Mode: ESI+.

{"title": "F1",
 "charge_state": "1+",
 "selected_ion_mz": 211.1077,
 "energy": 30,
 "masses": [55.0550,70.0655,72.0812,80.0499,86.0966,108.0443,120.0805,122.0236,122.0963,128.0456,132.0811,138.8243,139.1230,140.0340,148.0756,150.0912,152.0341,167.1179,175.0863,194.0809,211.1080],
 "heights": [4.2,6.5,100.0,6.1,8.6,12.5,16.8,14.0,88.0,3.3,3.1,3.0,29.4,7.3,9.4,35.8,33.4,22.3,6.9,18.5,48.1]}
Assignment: C10H15N2O3+; most likely C10H14N2O3 as [M+H]+. No structure assigned. RT 4.1 min.
Candidates for C10H14N2O3 [M+H]+, with the chance of each: NCCCCn1c(C=O)ccc1C(=O)O (in silico), p=12%; none of these, p=88%
Peaks: 55.0550: C4H7+; 70.0655: C4H8N+; 72.0812: C4H10N+; 80.0499: C5H6N+; 86.0966: C5H12N+; 108.0443: C6H6NO+; 120.0805: C8H10N+ (C2H5NO3 lost); 122.0236: C6H4NO2+ (C4H11NO lost); 122.0963: C8H12N+ (C2H3NO3 lost); 139.1230: C8H15N2+ (C2O3 lost); 140.0340: C6H6NO3+ (C4H9N lost); 148.0756: C9H10NO+ (CH5NO2 lost); 150.0912: C9H12NO+ (CH3NO2 lost); 152.0341: C7H6NO3+ (C3H9N lost); 167.1179: C9H15N2O+ (CO2 lost); 175.0863: C10H11N2O+ (2 H2O lost); 194.0809: C10H12NO3+ (NH3 lost); 211.1080: C10H15N2O3+ (precursor)

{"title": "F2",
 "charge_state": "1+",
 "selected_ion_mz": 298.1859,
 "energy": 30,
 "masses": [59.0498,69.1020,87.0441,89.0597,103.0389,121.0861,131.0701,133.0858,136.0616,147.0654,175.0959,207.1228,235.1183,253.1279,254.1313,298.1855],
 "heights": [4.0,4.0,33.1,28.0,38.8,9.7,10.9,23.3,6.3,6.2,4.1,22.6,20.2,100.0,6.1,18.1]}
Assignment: C12H28NO7+; most likely C12H24O7 as [M+NH4]+. No structure assigned. RT 4.6 min.
Candidates for C12H24O7 [M+NH4]+, with the chance of each: CCOC(=O)COCCOCCOCCOCCO, p=48%; none of these, p=52%
Peaks: 87.0441: C4H7O2+; 89.0597: C4H9O2+; 103.0389: C4H7O3+; 121.0861: C5H13O3+; 131.0701: C6H11O3+; 147.0654: C6H11O4+; 207.1228: C9H19O5+ (C3H9NO2 lost); 235.1183: C10H19O6+ (C2H9NO lost); 253.1279: C10H21O7+ (C2H7N lost); 298.1855: C12H28NO7+ (precursor)

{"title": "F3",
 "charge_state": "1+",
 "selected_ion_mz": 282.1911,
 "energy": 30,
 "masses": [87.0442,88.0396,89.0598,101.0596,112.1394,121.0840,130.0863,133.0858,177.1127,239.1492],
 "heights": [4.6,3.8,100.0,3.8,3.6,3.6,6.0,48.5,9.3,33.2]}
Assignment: Ion formula C12H28NO6+; adduct and structure open. RT 4.5 min.
Peaks: 87.0442: C4H7O2+; 89.0598: C4H9O2+; 130.0863: C6H12NO2+; 177.1127: C8H17O4+; 239.1492: C10H23O6+ (C2H5N lost)

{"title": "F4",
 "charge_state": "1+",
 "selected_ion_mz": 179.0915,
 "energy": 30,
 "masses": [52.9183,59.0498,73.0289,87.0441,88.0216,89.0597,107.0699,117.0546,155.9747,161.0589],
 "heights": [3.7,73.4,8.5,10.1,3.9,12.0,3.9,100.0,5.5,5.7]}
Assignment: Ion formula C7H15O5+; adduct and structure open. RT 4.1 min.
Peaks: 59.0498: C3H7O+; 73.0289: C3H5O2+; 87.0441: C4H7O2+ (C3H8O3 lost); 89.0597: C4H9O2+ (C3H6O3 lost); 117.0546: C5H9O3+ (C2H6O2 lost)

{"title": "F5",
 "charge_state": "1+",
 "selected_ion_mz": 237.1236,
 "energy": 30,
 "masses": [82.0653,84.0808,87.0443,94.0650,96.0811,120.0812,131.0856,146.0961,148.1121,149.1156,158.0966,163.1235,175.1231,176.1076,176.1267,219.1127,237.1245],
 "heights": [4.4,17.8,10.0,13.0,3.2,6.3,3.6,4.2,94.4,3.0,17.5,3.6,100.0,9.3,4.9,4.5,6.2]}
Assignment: Ion formula C12H17N2O3+; adduct and structure open. RT 4.1 min.
Candidates for C12H18N2O4 [M+H-H2O]+, with the chance of each: pyrraline, NC(CCCCn1c(C=O)ccc1CO)C(=O)O, p=25%; none of these, p=75%
Peaks: 82.0653: C5H8N+; 84.0808: C5H10N+; 87.0443: C4H7O2+; 94.0650: C6H8N+; 120.0812: C8H10N+; 146.0961: C10H12N+ (C2H5NO3 lost); 148.1121: C10H14N+ (C2H3NO3 lost); 158.0966: C11H12N+ (CH5NO3 lost); 175.1231: C11H15N2+ (CH2O3 lost); 176.1076: C11H14NO+ (CH3NO2 lost); 219.1127: C12H15N2O2+ (H2O lost); 237.1245: C12H17N2O3+ (precursor)

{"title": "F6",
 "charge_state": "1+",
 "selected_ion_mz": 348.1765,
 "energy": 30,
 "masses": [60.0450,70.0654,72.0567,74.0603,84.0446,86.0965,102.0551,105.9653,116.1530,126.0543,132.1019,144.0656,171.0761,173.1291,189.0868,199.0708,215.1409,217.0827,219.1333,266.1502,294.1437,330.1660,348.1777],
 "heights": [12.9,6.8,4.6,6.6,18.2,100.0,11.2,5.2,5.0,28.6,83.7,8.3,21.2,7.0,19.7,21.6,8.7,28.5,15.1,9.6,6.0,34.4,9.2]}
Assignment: C14H26N3O7+; most likely C14H25N3O7 as [M+H]+. No structure assigned. RT 4.4 min.
Candidates for C14H25N3O7 [M+H]+, with the chance of each: Ser-Glu-Ile, CCC(C)C(NC(=O)C(CCC(=O)O)NC(=O)C(N)CO)C(=O)O, p=11%; Ser-Glu-Leu, CC(C)CC(NC(=O)C(CCC(=O)O)NC(=O)C(N)CO)C(=O)O, p=11%; none of these, p=78%
Peaks: 60.0450: C2H6NO+; 70.0654: C4H8N+; 74.0603: C3H8NO+; 84.0446: C4H6NO+; 86.0965: C5H12N+; 102.0551: C4H8NO2+; 126.0543: C6H8NO2+; 132.1019: C6H14NO2+; 144.0656: C6H10NO3+; 171.0761: C7H11N2O3+; 173.1291: C8H17N2O2+; 189.0868: C7H13N2O4+; 199.0708: C8H11N2O4+; 217.0827: C8H13N2O5+; 219.1333: C9H19N2O4+; 266.1502: C13H20N3O3+ (CH6O4 lost); 294.1437: C14H20N3O4+ (3 H2O lost); 330.1660: C14H24N3O6+ (H2O lost); 348.1777: C14H26N3O7+ (precursor)

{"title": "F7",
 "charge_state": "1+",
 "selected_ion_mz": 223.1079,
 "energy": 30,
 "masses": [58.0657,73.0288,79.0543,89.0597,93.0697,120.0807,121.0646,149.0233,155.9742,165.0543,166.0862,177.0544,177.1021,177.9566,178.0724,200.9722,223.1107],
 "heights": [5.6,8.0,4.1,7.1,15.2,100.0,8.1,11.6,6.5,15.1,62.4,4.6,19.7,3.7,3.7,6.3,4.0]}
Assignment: Formula C11H14N2O3, ion [M+H]+. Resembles Glycyl-L-phenylalanine (NCC(=O)NC(Cc1ccccc1)C(=O)O) but not peak for peak; possibly an isomer. RT 4.5 min.
Peaks: 58.0657: C3H8N+; 79.0543: C6H7+; 93.0697: C7H9+; 120.0807: C8H10N+; 121.0646: C8H9O+; 165.0543: C9H9O3+ (C2H6N2 lost); 166.0862: C9H12NO2+ (C2H3NO lost); 177.1021: C10H13N2O+ (CH2O2 lost)

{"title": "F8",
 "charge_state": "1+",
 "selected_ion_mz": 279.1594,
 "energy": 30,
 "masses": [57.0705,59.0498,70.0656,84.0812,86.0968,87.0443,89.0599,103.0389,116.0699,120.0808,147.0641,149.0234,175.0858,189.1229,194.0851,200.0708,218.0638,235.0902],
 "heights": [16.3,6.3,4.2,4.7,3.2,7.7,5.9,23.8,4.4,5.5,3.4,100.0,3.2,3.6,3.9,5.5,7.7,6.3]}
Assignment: Ion formula C16H23O4+; adduct and structure open. RT 4.4 min.
Candidates for C16H22O4 [M+H]+, with the chance of each: Dibutyl phthalate, CCCCOC(=O)c1ccccc1C(=O)OCCCC, p=33%; Diisobutyl phthalate, CC(C)COC(=O)c1ccccc1C(=O)OCC(C)C, p=12%; 2-Methyl butyl propyl phthalate, CCCOC(=O)c1ccccc1C(=O)OCC(C)CC, p=7%; Octyl hydrogen phthalate, CCCCCCCCOC(=O)c1ccccc1C(=O)O, p=6%; MEHP, CCCCC(CC)COC(=O)c1ccccc1C(=O)O, p=5%; none of these, p=37%
Peaks: 57.0705: C4H9+; 59.0498: C3H7O+; 87.0443: C4H7O2+; 103.0389: C4H7O3+; 149.0234: C8H5O3+

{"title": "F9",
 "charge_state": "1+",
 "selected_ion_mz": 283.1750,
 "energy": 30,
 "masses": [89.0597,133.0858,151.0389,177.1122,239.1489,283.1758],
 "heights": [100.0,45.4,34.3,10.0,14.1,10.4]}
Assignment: [M+H]+ of Hexaethylene glycol (C12H26O7); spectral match. OCCOCCOCCOCCOCCOCCO. RT 4.6 min.
Peaks: 89.0597: C4H9O2+ from *CCOCCO; 177.1122: C8H17O4+ from *CCOCCOCCOCCO; 239.1489: C10H23O6+ (C2H4O lost); 283.1758: C12H27O7+ (precursor)

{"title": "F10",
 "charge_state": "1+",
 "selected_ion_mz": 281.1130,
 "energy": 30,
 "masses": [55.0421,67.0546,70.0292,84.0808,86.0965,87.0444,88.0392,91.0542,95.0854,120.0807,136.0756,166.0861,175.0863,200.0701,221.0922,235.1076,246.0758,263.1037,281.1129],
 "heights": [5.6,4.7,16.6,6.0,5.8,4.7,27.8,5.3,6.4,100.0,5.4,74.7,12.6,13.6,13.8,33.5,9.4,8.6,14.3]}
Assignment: Putatively Asp-Phe (C13H16N2O5, [M+H]+): c1cccc(CC(N=C(O)C(N)CC(=O)O)C(=O)O)c1. RT 4.6 min.
Peaks: 70.0292: C3H4NO+; 88.0392: C3H6NO2+; 91.0542: C7H7+ benzyl/tropylium; 120.0807: C8H10N+ phenylalanine immonium; 166.0861: C9H12NO2+; 175.0863: C10H11N2O+; 200.0701: C12H10NO2+ (CH7NO3 lost); 221.0922: C11H13N2O3+ from *C(N)C(O)=NC(Cc1ccccc1)C(=O)O; 235.1076: C12H15N2O3+ (CH2O2 lost); 246.0758: C13H12NO4+ (H2O + NH3 lost); 263.1037: C13H15N2O4+ (H2O lost); 281.1129: C13H17N2O5+ (precursor)

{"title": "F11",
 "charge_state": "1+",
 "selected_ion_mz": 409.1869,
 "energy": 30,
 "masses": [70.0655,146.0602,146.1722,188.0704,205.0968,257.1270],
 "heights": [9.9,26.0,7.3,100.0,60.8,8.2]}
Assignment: Ion formula C22H25N4O4+; adduct and structure open. RT 4.4 min.
Peaks: 70.0655: C4H8N+; 146.0602: C9H8NO+; 188.0704: C11H10NO2+; 205.0968: C11H13N2O2+

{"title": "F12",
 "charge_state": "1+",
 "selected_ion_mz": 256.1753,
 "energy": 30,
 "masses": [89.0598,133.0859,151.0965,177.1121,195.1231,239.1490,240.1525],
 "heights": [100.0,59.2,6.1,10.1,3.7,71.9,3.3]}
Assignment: Best structure, with high confidence: pentaethylene glycol, OCCOCCOCCOCCOCCO (C10H22O6, [M+NH4]+). RT 4.5 min.
Candidates for C10H22O6 [M+NH4]+, with the chance of each: pentaethylene glycol, OCCOCCOCCOCCOCCO, p=91%; none of these, p=9%
Peaks: 89.0598: C4H9O2+ from *CCOCCO; 151.0965: C6H15O4+ from *OCCOCCOCCO; 177.1121: C8H17O4+ from *CCOCCOCCOCCO; 239.1490: C10H23O6+ (NH3 lost)

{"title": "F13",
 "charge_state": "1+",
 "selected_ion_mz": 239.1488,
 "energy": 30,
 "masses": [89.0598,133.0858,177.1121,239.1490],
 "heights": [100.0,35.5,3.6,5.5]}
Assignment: Ion formula C10H23O6+; adduct and structure open. Class: Organooxygen compounds. RT 4.4 min.
Peaks: 89.0598: C4H9O2+; 239.1490: C10H23O6+ (precursor)

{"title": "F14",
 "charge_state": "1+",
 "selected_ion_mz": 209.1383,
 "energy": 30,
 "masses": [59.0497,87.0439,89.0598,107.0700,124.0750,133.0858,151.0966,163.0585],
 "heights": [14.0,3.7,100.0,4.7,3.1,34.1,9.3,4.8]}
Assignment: Ion formula C9H21O5+; adduct and structure open. RT 4.5 min.
Peaks: 59.0497: C3H7O+; 89.0598: C4H9O2+; 107.0700: C4H11O3+; 151.0966: C6H15O4+ (C3H6O lost)

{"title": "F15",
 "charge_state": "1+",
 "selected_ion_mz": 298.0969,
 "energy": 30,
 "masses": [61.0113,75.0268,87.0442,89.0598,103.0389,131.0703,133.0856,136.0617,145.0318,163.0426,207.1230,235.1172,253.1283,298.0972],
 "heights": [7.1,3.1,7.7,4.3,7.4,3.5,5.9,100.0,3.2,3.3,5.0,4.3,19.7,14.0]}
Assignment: Level 3: C11H15N5O3S | [M+H]+ | 5'-methylthioadenosine or isomer | CSCC1OC(n2cnc3c(N)ncnc32)C(O)C1O. RT 4.5 min.
Peaks: 61.0113: C2H5S+; 75.0268: C3H7S+; 136.0617: C5H6N5+; 145.0318: C6H9O2S+; 163.0426: C6H11O3S+; 298.0972: C11H16N5O3S+ (precursor)

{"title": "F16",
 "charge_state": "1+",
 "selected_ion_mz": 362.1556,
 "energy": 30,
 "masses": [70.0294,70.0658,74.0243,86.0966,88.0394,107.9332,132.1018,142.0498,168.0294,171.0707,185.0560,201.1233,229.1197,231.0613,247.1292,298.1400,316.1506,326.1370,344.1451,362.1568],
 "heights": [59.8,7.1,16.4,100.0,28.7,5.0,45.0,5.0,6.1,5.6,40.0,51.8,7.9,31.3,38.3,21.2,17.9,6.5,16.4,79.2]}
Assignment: C14H24N3O8+; most likely C14H23N3O8 as [M+H]+. No structure assigned. RT 4.5 min.
Candidates for C14H23N3O8 [M+H]+, with the chance of each: Asp-Asp-Ile, CCC(C)C(NC(=O)C(CC(=O)O)NC(=O)C(N)CC(=O)O)C(=O)O, p=12%; Asp-Asp-Leu, CC(C)CC(NC(=O)C(CC(=O)O)NC(=O)C(N)CC(=O)O)C(=O)O, p=11%; none of these, p=77%
Peaks: 70.0294: C3H4NO+; 70.0658: C4H8N+; 74.0243: C2H4NO2+; 86.0966: C5H12N+; 88.0394: C3H6NO2+; 132.1018: C6H14NO2+; 142.0498: C6H8NO3+; 168.0294: C7H6NO4+; 185.0560: C7H9N2O4+; 201.1233: C9H17N2O3+; 231.0613: C8H11N2O6+; 247.1292: C10H19N2O5+; 298.1400: C13H20N3O5+ (CH2O2 + H2O lost); 316.1506: C13H22N3O6+ (CH2O2 lost); 344.1451: C14H22N3O7+ (H2O lost); 362.1568: C14H24N3O8+ (precursor)

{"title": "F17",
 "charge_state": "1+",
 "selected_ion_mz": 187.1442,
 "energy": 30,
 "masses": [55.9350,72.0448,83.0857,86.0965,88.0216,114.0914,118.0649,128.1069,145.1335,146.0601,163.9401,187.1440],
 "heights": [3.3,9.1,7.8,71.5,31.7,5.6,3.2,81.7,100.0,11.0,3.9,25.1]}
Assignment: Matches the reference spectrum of N-(5-acetamidopentyl)acetamide. Formula C9H18N2O2, ion [M+H]+, structure CC(=O)NCCCCCNC(C)=O. RT 4.0 min.
Peaks: 72.0448: C3H6NO+; 86.0965: C5H12N+; 114.0914: C6H12NO+ from *CCCCNC(C)=O; 128.1069: C7H14NO+ from *CCCCCNC(C)=O; 145.1335: C7H17N2O+ (C2H2O lost); 187.1440: C9H19N2O2+ (precursor)

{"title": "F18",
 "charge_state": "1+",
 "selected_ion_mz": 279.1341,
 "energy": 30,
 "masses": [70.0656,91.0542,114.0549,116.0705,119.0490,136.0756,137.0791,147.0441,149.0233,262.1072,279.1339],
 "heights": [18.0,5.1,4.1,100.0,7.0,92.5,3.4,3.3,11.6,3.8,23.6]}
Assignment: C14H18N2O4, seen as [M+H]+. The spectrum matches tyrosyl-proline, NC(Cc1ccc(O)cc1)C(=O)N1CCCC1C(=O)O (MSI level 2). RT 3.9 min.
Peaks: 70.0656: C4H8N+ pyrrolinium (proline/pyrrolidine immonium); 91.0542: C7H7+ benzyl/tropylium; 114.0549: C5H8NO2+ from *N1CCCC1C(=O)O; 116.0705: C5H10NO2+ from *N1CCCC1C(=O)O; 119.0490: C8H7O+; 136.0756: C8H10NO+ tyrosine immonium; 147.0441: C9H7O2+; 149.0233: C8H5O3+; 262.1072: C14H16NO4+ (NH3 lost); 279.1339: C14H19N2O4+ (precursor)

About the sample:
Mass spectrometer: Thermo Scientific Q Exactive Plus
Repository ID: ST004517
